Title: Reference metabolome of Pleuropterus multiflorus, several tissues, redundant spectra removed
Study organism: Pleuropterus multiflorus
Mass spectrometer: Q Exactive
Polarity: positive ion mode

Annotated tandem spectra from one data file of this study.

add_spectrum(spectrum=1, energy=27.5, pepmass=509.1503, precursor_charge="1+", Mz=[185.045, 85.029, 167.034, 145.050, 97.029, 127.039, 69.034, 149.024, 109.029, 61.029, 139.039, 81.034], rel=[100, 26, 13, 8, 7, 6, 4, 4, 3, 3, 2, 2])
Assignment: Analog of Spinacetin 3-gentiobioside (COc1cc(-c2oc3cc(O)c(OC)c(O)c3c(=O)c2OC2OC(COC3OC(CO)C(O)C(O)C3O)C(O)C(O)C2O)ccc1O); mass difference -162.0317, -C9H6O3. That gives C20H28O15 ([M+H]+). Treat the relationship as a lead only.
Peaks: 185.045 = C8H9O5+ | 145.050 = C6H9O4+ | 127.039 = C6H7O3+ | 109.029 = C6H5O2+ | 97.029 = C5H5O2+ | 85.029 = C4H5O2+ | 81.034 = C5H5O+ | 69.034 = C4H5O+ | 61.029 = C2H5O2+

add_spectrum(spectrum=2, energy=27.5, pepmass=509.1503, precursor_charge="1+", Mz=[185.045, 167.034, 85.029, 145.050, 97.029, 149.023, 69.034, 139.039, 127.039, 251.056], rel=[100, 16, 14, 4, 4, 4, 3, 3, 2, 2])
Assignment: Ion formula C20H29O15+; adduct and structure open. Class: Organooxygen compounds.
Peaks: 185.045 = C8H9O5+ | 167.034 = C8H7O4+ | 145.050 = C6H9O4+ | 97.029 = C5H5O2+ | 85.029 = C4H5O2+

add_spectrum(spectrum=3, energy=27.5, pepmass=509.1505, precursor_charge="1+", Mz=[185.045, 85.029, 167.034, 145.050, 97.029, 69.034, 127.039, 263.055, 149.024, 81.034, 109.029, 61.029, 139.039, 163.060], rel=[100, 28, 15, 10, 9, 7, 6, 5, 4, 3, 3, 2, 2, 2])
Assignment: Ion formula C20H29O15+; adduct and structure open. Class: Organooxygen compounds.
Peaks: 263.055 = C13H11O6+ | 185.045 = C8H9O5+ | 167.034 = C8H7O4+ | 149.024 = C8H5O3+ | 145.050 = C6H9O4+ | 127.039 = C6H7O3+ | 97.029 = C5H5O2+ | 85.029 = C4H5O2+ | 69.034 = C4H5O+

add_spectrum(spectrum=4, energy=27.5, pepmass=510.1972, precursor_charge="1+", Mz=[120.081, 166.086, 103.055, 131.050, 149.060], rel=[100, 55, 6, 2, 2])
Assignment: The ion is best explained as C24H32NO11+.
Peaks: 166.086 = C9H12NO2+ | 103.055 = C8H7+

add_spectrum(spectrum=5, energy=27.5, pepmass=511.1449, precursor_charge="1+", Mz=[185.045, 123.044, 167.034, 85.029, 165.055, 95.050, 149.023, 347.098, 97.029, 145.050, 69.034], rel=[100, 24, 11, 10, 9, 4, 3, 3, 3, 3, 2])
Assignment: Ion formula probably C23H27O13+.
Peaks: 185.045 = C8H9O5+ | 167.034 = C8H7O4+ | 165.055 = C9H9O3+ | 123.044 = C7H7O2+ | 85.029 = C4H5O2+

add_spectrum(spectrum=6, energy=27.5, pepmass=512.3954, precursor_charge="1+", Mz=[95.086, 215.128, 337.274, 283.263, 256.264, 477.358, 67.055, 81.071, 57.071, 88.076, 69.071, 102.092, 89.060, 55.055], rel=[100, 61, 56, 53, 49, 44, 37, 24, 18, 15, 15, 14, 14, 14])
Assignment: Ion formula C29H54NO6+; adduct and structure open. Class: Glycerolipids.
Peaks: 477.358 = C29H49O5+ (loss of H2O + NH3) | 337.274 = C21H37O3+ | 283.263 = C18H35O2+ | 256.264 = C16H34NO+ | 215.128 = C11H19O4+ | 95.086 = C7H11+ | 81.071 = C6H9+ | 69.071 = C5H9+ | 67.055 = C5H7+ | 57.071 = C4H9+ | 55.055 = C4H7+

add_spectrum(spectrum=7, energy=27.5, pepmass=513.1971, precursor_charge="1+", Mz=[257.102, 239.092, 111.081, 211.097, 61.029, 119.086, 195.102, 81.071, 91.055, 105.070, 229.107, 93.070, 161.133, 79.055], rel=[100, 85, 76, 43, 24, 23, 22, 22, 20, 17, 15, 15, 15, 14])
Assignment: Ion formula C24H33O12+; adduct and structure open.
Peaks: 257.102 = C12H17O6+ | 239.092 = C12H15O5+ | 229.107 = C11H17O5+ | 211.097 = C11H15O4+ | 195.102 = C11H15O3+ | 161.133 = C12H17+ | 119.086 = C9H11+ | 111.081 = C7H11O+ | 105.070 = C8H9+ | 93.070 = C7H9+ | 91.055 = C7H7+ | 81.071 = C6H9+ | 79.055 = C6H7+ | 61.029 = C2H5O2+

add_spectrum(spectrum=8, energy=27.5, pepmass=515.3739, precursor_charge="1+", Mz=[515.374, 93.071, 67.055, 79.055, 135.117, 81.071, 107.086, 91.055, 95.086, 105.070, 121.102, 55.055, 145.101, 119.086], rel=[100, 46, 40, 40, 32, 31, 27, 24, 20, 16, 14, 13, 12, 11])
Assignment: Ion formula C32H51O5+; adduct and structure open.
Peaks: 515.374 = C32H51O5+ (precursor) | 145.101 = C11H13+ | 135.117 = C10H15+ | 121.102 = C9H13+ | 119.086 = C9H11+ | 107.086 = C8H11+ | 105.070 = C8H9+ | 95.086 = C7H11+ | 93.071 = C7H9+ | 91.055 = C7H7+ | 81.071 = C6H9+ | 79.055 = C6H7+ | 67.055 = C5H7+ | 55.055 = C4H7+

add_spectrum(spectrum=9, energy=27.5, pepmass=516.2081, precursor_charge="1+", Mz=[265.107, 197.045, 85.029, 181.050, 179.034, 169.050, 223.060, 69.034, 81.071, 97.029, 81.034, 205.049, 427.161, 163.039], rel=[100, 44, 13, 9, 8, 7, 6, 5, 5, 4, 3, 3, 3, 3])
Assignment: C23H34NO12+; most likely C23H30O12 as [M+NH4]+. No structure assigned.
Peaks: 265.107 = C14H17O5+ | 223.060 = C11H11O5+ | 197.045 = C9H9O5+ | 181.050 = C9H9O4+ | 179.034 = C9H7O4+ | 169.050 = C8H9O4+ | 97.029 = C5H5O2+ | 85.029 = C4H5O2+ | 81.071 = C6H9+ | 69.034 = C4H5O+

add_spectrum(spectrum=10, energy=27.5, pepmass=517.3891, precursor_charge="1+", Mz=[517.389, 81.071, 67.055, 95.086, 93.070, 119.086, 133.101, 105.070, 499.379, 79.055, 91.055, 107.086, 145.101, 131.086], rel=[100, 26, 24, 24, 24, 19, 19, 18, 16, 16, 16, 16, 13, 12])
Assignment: Ion formula C32H53O5+; adduct and structure open.
Peaks: 517.389 = C32H53O5+ (precursor) | 499.379 = C32H51O4+ (loss of H2O) | 145.101 = C11H13+ | 133.101 = C10H13+ | 131.086 = C10H11+ | 119.086 = C9H11+ | 107.086 = C8H11+ | 105.070 = C8H9+ | 95.086 = C7H11+ | 93.070 = C7H9+ | 91.055 = C7H7+ | 81.071 = C6H9+ | 79.055 = C6H7+ | 67.055 = C5H7+

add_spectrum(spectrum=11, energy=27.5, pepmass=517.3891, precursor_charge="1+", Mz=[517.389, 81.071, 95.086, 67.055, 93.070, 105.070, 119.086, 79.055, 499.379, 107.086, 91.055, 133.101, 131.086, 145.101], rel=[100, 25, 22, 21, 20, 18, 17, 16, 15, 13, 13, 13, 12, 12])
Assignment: Ion formula C32H53O5+; adduct and structure open.
Peaks: 517.389 = C32H53O5+ (precursor) | 499.379 = C32H51O4+ (loss of H2O) | 145.101 = C11H13+ | 133.101 = C10H13+ | 131.086 = C10H11+ | 119.086 = C9H11+ | 107.086 = C8H11+ | 105.070 = C8H9+ | 95.086 = C7H11+ | 93.070 = C7H9+ | 91.055 = C7H7+ | 81.071 = C6H9+ | 79.055 = C6H7+ | 67.055 = C5H7+

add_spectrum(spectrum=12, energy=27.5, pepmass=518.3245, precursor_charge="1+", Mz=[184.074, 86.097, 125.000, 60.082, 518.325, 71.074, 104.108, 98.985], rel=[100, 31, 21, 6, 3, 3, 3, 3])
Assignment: Lipid: LPC 18:3 (C26H48NO7P, [M+H]+).
Peaks: 518.325 = C26H49NO7P+ (precursor) | 184.074 = C5H15NO4P+ | 125.000 = C2H6O4P+ | 86.097 = C5H12N+ | 60.082 = C3H10N+

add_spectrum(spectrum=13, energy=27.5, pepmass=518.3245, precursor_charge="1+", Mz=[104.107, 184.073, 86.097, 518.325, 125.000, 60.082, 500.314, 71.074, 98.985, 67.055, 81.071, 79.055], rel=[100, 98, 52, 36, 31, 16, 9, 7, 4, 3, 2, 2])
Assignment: Lipid: LPC 18:3 (C26H48NO7P, [M+H]+). The chain is known only by its carbons and double bonds.
Peaks: 518.325 = C26H49NO7P+ (precursor) | 500.314 = C26H47NO6P+ (loss of H2O) | 184.073 = C5H15NO4P+ | 125.000 = C2H6O4P+ | 104.107 = C5H14NO+ | 98.985 = H4O4P+ | 86.097 = C5H12N+ | 60.082 = C3H10N+

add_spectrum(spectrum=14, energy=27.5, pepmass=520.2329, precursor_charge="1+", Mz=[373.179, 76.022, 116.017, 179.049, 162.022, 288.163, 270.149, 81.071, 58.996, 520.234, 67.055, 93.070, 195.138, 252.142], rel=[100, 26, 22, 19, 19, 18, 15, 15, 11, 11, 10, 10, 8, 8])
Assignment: C22H38N3O9S+; most likely C22H37N3O9S as [M+H]+. No structure assigned. Class: Carboxylic acids and derivatives.
Peaks: 520.234 = C22H38N3O9S+ (precursor) | 373.179 = C17H29N2O5S+ | 288.163 = C14H26NO3S+ | 252.142 = C14H22NOS+ | 195.138 = C12H19O2+ | 162.022 = C5H8NO3S+ | 116.017 = C4H6NOS+ | 93.070 = C7H9+ | 81.071 = C6H9+ | 76.022 = C2H6NS+ | 67.055 = C5H7+ | 58.996 = C2H3S+

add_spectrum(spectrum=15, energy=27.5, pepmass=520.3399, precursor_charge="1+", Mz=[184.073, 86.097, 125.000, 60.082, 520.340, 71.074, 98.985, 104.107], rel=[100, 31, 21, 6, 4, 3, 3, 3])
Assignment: [M+H]+ of LPC 18:2, C26H50NO7P (rule-based lipid annotation).
Peaks: 520.340 = C26H51NO7P+ (precursor) | 184.073 = C5H15NO4P+ | 125.000 = C2H6O4P+ | 86.097 = C5H12N+ | 60.082 = C3H10N+

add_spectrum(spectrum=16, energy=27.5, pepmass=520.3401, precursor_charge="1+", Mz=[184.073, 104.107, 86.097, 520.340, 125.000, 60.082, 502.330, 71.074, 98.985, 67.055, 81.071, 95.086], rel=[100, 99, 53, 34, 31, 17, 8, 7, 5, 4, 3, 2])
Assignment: [M+H]+ of LPC 18:2, C26H50NO7P (rule-based lipid annotation).
Peaks: 520.340 = C26H51NO7P+ (precursor) | 502.330 = C26H49NO6P+ (loss of H2O) | 184.073 = C5H15NO4P+ | 125.000 = C2H6O4P+ | 104.107 = C5H14NO+ | 98.985 = H4O4P+ | 86.097 = C5H12N+ | 60.082 = C3H10N+

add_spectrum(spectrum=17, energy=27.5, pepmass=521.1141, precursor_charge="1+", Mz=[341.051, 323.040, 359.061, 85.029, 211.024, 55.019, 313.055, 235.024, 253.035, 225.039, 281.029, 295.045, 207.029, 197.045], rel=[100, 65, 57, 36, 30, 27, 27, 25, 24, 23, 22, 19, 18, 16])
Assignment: Ion formula probably C20H25O16+.
Peaks: 359.061 = C14H15O11+ | 341.051 = C14H13O10+ | 323.040 = C14H11O9+ | 313.055 = C13H13O9+ | 295.045 = C13H11O8+ | 281.029 = C12H9O8+ | 253.035 = C11H9O7+ | 235.024 = C11H7O6+ | 225.039 = C10H9O6+ | 211.024 = C9H7O6+ | 207.029 = C10H7O5+ | 197.045 = C9H9O5+ | 85.029 = C4H5O2+ | 55.019 = C3H3O+

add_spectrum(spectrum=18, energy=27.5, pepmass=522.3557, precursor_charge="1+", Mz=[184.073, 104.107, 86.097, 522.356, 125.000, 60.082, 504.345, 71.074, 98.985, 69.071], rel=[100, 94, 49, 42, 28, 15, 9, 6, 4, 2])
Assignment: [M+H]+ of LPC 18:1, C26H52NO7P (rule-based lipid annotation).
Peaks: 522.356 = C26H53NO7P+ (precursor) | 504.345 = C26H51NO6P+ (loss of H2O) | 184.073 = C5H15NO4P+ | 125.000 = C2H6O4P+ | 104.107 = C5H14NO+ | 86.097 = C5H12N+ | 60.082 = C3H10N+

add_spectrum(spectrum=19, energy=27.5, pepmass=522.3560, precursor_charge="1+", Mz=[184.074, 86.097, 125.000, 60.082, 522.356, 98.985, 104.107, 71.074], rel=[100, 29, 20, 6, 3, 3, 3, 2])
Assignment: Lipid: LPC 18:1 (C26H52NO7P, [M+H]+). The chain is known only by its carbons and double bonds.
Peaks: 522.356 = C26H53NO7P+ (precursor) | 184.074 = C5H15NO4P+ | 125.000 = C2H6O4P+ | 86.097 = C5H12N+ | 60.082 = C3H10N+

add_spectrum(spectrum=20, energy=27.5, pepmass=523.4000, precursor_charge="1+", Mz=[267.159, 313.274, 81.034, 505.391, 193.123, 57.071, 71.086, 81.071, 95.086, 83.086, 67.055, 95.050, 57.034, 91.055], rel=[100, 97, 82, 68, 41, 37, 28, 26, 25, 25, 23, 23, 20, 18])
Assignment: C31H55O6+; most likely C31H54O6 as [M+H]+. No structure assigned.
Peaks: 505.391 = C31H53O5+ (loss of H2O) | 313.274 = C19H37O3+ | 267.159 = C15H23O4+ | 193.123 = C12H17O2+ | 95.086 = C7H11+ | 95.050 = C6H7O+ | 91.055 = C7H7+ | 83.086 = C6H11+ | 81.071 = C6H9+ | 81.034 = C5H5O+ | 71.086 = C5H11+ | 67.055 = C5H7+ | 57.071 = C4H9+ | 57.034 = C3H5O+

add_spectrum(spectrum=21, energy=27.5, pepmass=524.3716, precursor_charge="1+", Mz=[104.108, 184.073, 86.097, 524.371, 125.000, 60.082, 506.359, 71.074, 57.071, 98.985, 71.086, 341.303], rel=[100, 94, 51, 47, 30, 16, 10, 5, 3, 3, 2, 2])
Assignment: [M+H]+ of LPC 18:0, C26H54NO7P (rule-based lipid annotation).
Peaks: 524.371 = C26H55NO7P+ (precursor) | 506.359 = C26H53NO6P+ (loss of H2O) | 184.073 = C5H15NO4P+ | 125.000 = C2H6O4P+ | 104.108 = C5H14NO+ | 86.097 = C5H12N+ | 60.082 = C3H10N+

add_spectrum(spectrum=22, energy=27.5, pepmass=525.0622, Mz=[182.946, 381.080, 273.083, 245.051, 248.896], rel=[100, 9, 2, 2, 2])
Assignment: Unassigned.

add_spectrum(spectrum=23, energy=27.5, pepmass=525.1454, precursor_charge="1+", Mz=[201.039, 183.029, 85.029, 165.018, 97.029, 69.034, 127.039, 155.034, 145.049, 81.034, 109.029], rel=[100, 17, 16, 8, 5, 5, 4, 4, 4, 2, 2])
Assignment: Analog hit: Spinacetin 3-gentiobioside | COc1cc(-c2oc3cc(O)c(OC)c(O)c3c(=O)c2OC2OC(COC3OC(CO)C(O)C(O)C3O)C(O)C(O)C2O)ccc1O | [M+H]+ | delta -146.0368 | -C9H6O2. Likely C20H28O16, observed as [M+H]+. Treat the relationship as a lead only.
Peaks: 201.039 = C8H9O6+ | 145.049 = C6H9O4+ | 127.039 = C6H7O3+ | 109.029 = C6H5O2+ | 97.029 = C5H5O2+ | 85.029 = C4H5O2+ | 81.034 = C5H5O+ | 69.034 = C4H5O+

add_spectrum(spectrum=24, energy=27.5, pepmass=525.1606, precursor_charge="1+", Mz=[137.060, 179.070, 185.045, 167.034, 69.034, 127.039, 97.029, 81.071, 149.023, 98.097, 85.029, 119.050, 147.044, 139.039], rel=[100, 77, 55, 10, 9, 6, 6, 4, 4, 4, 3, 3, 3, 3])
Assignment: Ion formula C24H29O13+; adduct and structure open.
Peaks: 185.045 = C8H9O5+ | 179.070 = C10H11O3+ | 167.034 = C8H7O4+ | 137.060 = C8H9O2+ | 127.039 = C6H7O3+ | 97.029 = C5H5O2+ | 69.034 = C4H5O+

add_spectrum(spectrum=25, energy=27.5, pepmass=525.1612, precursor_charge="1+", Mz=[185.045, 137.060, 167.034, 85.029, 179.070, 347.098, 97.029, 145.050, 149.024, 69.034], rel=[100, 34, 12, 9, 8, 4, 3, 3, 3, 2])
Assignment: Ion formula C24H29O13+; adduct and structure open.
Peaks: 185.045 = C8H9O5+ | 179.070 = C10H11O3+ | 167.034 = C8H7O4+ | 137.060 = C8H9O2+ | 85.029 = C4H5O2+

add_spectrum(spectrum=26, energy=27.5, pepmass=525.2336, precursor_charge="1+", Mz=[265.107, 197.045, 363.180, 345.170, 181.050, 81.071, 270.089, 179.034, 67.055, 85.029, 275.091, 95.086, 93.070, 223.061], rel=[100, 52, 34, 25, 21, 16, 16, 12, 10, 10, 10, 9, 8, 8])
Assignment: Ion formula C26H37O11+; adduct and structure open.
Peaks: 363.180 = C20H27O6+ | 345.170 = C20H25O5+ | 275.091 = C15H15O5+ | 270.089 = C16H14O4+• | 265.107 = C14H17O5+ | 223.061 = C11H11O5+ | 197.045 = C9H9O5+ | 181.050 = C9H9O4+ | 179.034 = C9H7O4+ | 95.086 = C7H11+ | 93.070 = C7H9+ | 85.029 = C4H5O2+ | 81.071 = C6H9+ | 67.055 = C5H7+

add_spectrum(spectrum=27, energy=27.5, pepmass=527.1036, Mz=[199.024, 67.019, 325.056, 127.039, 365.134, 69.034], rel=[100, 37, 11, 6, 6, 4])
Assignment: Unassigned.

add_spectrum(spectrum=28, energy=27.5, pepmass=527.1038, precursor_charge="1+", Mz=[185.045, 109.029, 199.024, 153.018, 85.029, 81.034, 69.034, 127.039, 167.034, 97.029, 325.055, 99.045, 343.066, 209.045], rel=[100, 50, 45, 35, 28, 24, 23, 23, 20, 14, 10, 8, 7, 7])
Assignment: Ion formula probably C22H23O15+.
Peaks: 343.066 = C14H15O10+ | 325.055 = C14H13O9+ | 209.045 = C10H9O5+ | 199.024 = C8H7O6+ | 185.045 = C8H9O5+ | 167.034 = C8H7O4+ | 153.018 = C7H5O4+ | 127.039 = C6H7O3+ | 109.029 = C6H5O2+ | 99.045 = C5H7O2+ | 97.029 = C5H5O2+ | 85.029 = C4H5O2+ | 81.034 = C5H5O+ | 69.034 = C4H5O+

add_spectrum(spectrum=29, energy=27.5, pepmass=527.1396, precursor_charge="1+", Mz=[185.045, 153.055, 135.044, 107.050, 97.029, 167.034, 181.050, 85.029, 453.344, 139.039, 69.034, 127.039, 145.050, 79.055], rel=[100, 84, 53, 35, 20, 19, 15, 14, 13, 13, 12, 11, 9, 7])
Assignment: Ion formula C23H27O14+; adduct and structure open.
Peaks: 185.045 = C8H9O5+ | 181.050 = C9H9O4+ | 167.034 = C8H7O4+ | 153.055 = C8H9O3+ | 145.050 = C6H9O4+ | 139.039 = C7H7O3+ | 135.044 = C8H7O2+ | 127.039 = C6H7O3+ | 107.050 = C7H7O+ | 97.029 = C5H5O2+ | 85.029 = C4H5O2+ | 79.055 = C6H7+ | 69.034 = C4H5O+

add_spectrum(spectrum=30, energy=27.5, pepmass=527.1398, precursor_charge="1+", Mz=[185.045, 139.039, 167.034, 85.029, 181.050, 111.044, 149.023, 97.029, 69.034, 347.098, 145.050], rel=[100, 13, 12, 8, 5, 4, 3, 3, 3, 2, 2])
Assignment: Ion formula probably C23H27O14+.
Peaks: 185.045 = C8H9O5+ | 181.050 = C9H9O4+ | 167.034 = C8H7O4+ | 139.039 = C7H7O3+ | 111.044 = C6H7O2+ | 85.029 = C4H5O2+

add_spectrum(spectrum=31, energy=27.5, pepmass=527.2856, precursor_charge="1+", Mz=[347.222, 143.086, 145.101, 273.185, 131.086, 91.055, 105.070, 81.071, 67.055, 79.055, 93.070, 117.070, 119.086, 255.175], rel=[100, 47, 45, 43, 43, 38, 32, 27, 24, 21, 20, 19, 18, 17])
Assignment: Ion formula C27H43O10+; adduct and structure open.
Peaks: 347.222 = C21H31O4+ | 273.185 = C18H25O2+ | 255.175 = C18H23O+ | 145.101 = C11H13+ | 143.086 = C11H11+ | 131.086 = C10H11+ | 119.086 = C9H11+ | 117.070 = C9H9+ | 105.070 = C8H9+ | 93.070 = C7H9+ | 91.055 = C7H7+ | 81.071 = C6H9+ | 79.055 = C6H7+ | 67.055 = C5H7+

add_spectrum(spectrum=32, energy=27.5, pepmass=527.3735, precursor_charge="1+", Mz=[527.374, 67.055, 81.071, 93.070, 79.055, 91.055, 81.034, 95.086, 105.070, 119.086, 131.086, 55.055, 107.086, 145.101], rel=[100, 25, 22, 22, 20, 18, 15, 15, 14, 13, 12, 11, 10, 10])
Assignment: Ion formula C33H51O5+; adduct and structure open.
Peaks: 527.374 = C33H51O5+ (precursor) | 145.101 = C11H13+ | 131.086 = C10H11+ | 119.086 = C9H11+ | 107.086 = C8H11+ | 105.070 = C8H9+ | 95.086 = C7H11+ | 93.070 = C7H9+ | 91.055 = C7H7+ | 81.071 = C6H9+ | 81.034 = C5H5O+ | 79.055 = C6H7+ | 67.055 = C5H7+ | 55.055 = C4H7+

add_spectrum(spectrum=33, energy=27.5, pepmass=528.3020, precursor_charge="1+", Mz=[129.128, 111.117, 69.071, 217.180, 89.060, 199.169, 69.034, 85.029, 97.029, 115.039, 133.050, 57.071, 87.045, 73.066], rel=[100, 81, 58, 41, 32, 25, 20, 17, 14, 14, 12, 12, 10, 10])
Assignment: C23H46NO12+; most likely C23H42O12 as [M+NH4]+. No structure assigned.
Peaks: 217.180 = C12H25O3+ | 199.169 = C12H23O2+ | 133.050 = C5H9O4+ | 129.128 = C8H17O+ | 115.039 = C5H7O3+ | 111.117 = C8H15+ | 97.029 = C5H5O2+ | 89.060 = C4H9O2+ | 87.045 = C4H7O2+ | 85.029 = C4H5O2+ | 73.066 = C4H9O+ | 69.071 = C5H9+ | 69.034 = C4H5O+ | 57.071 = C4H9+
